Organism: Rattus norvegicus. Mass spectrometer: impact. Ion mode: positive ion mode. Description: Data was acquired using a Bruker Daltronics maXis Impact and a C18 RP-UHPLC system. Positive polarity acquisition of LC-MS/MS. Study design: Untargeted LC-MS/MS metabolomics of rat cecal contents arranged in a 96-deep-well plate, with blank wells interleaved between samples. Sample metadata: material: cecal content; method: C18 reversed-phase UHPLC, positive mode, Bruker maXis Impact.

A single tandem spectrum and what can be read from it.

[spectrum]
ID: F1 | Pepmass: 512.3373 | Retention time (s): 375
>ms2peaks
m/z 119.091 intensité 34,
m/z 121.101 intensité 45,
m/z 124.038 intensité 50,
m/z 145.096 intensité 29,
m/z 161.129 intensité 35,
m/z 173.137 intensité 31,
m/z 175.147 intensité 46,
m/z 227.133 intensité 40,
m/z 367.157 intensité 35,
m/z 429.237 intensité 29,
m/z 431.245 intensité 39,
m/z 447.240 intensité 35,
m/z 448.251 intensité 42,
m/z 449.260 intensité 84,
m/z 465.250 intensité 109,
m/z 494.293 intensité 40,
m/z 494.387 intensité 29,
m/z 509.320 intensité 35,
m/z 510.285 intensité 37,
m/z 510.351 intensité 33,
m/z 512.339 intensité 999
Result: Unassigned.
